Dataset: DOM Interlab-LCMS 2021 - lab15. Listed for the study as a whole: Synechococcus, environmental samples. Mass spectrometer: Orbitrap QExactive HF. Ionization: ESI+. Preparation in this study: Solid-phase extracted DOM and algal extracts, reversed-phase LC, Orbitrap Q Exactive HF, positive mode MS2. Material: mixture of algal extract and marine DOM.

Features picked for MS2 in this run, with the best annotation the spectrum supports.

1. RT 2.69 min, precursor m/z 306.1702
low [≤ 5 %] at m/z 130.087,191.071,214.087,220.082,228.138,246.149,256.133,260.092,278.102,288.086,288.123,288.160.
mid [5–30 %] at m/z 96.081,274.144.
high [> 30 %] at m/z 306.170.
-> Ion C17H24NO4+, likely [M+H]+ of C17H23NO4; structure open. (p = 0.79).
Chance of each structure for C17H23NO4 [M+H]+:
COC1CC=C2CCN3CCCC4(O)COC(=O)C=C4C23C1 (19%)
other (81%)
Peaks:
96.081: C6H10N+
130.087: C6H12NO2+
191.071: C11H11O3+
228.138: C15H18NO+ (C2H6O3 lost)
246.149: C15H20NO2+ (C2H4O2 lost)
256.133: C16H18NO2+ (CH6O2 lost)
274.144: C16H20NO3+ (CH4O lost)
288.160: C17H22NO3+ (H2O lost)
306.170: C17H24NO4+ precursor

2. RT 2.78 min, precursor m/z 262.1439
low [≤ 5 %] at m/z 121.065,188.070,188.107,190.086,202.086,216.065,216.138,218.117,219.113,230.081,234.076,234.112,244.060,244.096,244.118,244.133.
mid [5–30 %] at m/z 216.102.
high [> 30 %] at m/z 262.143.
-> Ion formula C15H20NO3+; adduct and structure open. (p = 0.99).
Peaks:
121.065: C8H9O+
188.107: C12H14NO+ (C3H6O2 lost)
190.086: C11H12NO2+ (C4H8O lost)
202.086: C12H12NO2+ (C3H8O lost)
216.102: C13H14NO2+ (C2H6O lost)
218.117: C13H16NO2+ (C2H4O lost)
234.112: C13H16NO3+ (C2H4 lost)
262.143: C15H20NO3+ precursor

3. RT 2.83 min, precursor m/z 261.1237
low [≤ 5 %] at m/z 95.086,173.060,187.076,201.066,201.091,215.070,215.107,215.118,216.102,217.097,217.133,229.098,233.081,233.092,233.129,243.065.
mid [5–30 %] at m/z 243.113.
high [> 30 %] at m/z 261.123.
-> Ion formula C14H17N2O3+; adduct and structure open. (p = 0.99).
Peaks:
95.086: C7H11+
173.060: C11H9O2+ (C3H8N2O lost)
187.076: C12H11O2+ (C2H6N2O lost)
201.066: C11H9N2O2+ (C3H8O lost)
201.091: C13H13O2+ (CH4N2O lost)
215.070: C13H11O3+ (CH6N2 lost)
215.118: C13H15N2O+ (CH2O2 lost)
216.102: C13H14NO2+ (CH3NO lost)
217.097: C12H13N2O2+ (C2H4O lost)
217.133: C13H17N2O+ (CO2 lost)
229.098: C13H13N2O2+ (CH4O lost)
233.092: C12H13N2O3+ (C2H4 lost)
233.129: C13H17N2O2+ (CO lost)
243.113: C14H15N2O2+ (H2O lost)
261.123: C14H17N2O3+ precursor

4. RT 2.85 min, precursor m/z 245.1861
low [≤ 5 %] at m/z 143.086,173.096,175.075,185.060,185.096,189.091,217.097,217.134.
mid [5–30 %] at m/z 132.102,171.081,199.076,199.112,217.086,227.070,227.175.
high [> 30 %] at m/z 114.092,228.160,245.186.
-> Ion C12H25N2O3+, likely [M+H]+ of C12H24N2O3; structure open. (p = 0.98).
Chance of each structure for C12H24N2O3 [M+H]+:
N-(6-aminohexanoyl)-6-aminohexanoic acid, NCCCCCC(=O)NCCCCCC(=O)O (47%)
2-(6-aminohexanoylamino)-4-methylpentanoic acid, CC(C)CC(NC(=O)CCCCCN)C(=O)O (5%)
other (48%)
Peaks:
114.092: C6H12NO+
132.102: C6H14NO2+
227.175: C12H23N2O2+ (H2O lost)
228.160: C12H22NO3+ (NH3 lost)
245.186: C12H25N2O3+ precursor

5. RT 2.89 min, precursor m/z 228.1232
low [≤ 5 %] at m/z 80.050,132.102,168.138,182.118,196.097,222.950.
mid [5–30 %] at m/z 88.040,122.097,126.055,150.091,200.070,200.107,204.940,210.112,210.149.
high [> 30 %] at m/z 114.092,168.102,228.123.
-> Ion C11H18NO4+, likely [M+H]+ of C11H17NO4; structure open. (p = 0.84).
Peaks:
80.050: C5H6N+
88.040: C3H6NO2+
114.092: C6H12NO+
122.097: C8H12N+
126.055: C6H8NO2+
132.102: C6H14NO2+ (C5H4O2 lost)
150.091: C9H12NO+ (C2H6O3 lost)
168.102: C9H14NO2+ (C2H4O2 lost)
182.118: C10H16NO2+ (CH2O2 lost)
196.097: C10H14NO3+ (CH4O lost)
210.112: C11H16NO3+ (H2O lost)
228.123: C11H18NO4+ precursor

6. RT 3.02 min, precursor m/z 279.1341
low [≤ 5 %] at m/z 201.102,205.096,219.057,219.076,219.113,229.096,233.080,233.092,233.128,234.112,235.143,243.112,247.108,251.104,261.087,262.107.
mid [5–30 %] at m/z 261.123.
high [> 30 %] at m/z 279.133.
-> Ion formula C14H19N2O4+; adduct and structure open. This ion alone may not settle the call. (p = 0.90).
Peaks:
219.113: C12H15N2O2+ (C2H4O2 lost)
233.092: C12H13N2O3+ (C2H6O lost)
247.108: C13H15N2O3+ (CH4O lost)
251.104: C12H15N2O4+ (C2H4 lost)
261.123: C14H17N2O3+ (H2O lost)
279.133: C14H19N2O4+ precursor

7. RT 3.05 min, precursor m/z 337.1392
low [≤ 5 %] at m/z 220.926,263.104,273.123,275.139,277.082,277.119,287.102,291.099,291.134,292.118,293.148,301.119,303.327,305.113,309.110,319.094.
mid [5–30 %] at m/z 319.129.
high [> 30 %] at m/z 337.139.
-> Tentative composition C16H21N2O6+. (p = 0.85).
Peaks:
263.104: C13H15N2O4+ (C3H6O2 lost)
273.123: C15H17N2O3+ (CH2O2 + H2O lost)
275.139: C15H19N2O3+ (CH2O3 lost)
277.082: C13H13N2O5+ (C3H8O lost)
277.119: C14H17N2O4+ (C2H4O2 lost)
291.099: C14H15N2O5+ (C2H6O lost)
291.134: C15H19N2O4+ (CH2O2 lost)
301.119: C16H17N2O4+ (2 H2O lost)
305.113: C15H17N2O5+ (CH4O lost)
309.110: C14H17N2O6+ (C2H4 lost)
319.129: C16H19N2O5+ (H2O lost)
337.139: C16H21N2O6+ precursor

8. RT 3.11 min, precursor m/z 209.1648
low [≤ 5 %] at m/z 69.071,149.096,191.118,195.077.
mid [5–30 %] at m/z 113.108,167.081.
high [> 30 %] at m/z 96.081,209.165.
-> Ion formula C12H21N2O+; adduct and structure open. (p = 0.99).
Chance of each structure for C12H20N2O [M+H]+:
1-(3,4,5,6-tetrahydro-2H-azepin-7-yl)azepan-2-one, O=C1CCCCCN1C1=NCCCCC1 (12%)
other (88%)
Peaks:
69.071: C5H9+
96.081: C6H10N+
113.108: C6H13N2+ (C6H8O lost)
149.096: C10H13O+ (C2H8N2 lost)
209.165: C12H21N2O+ precursor
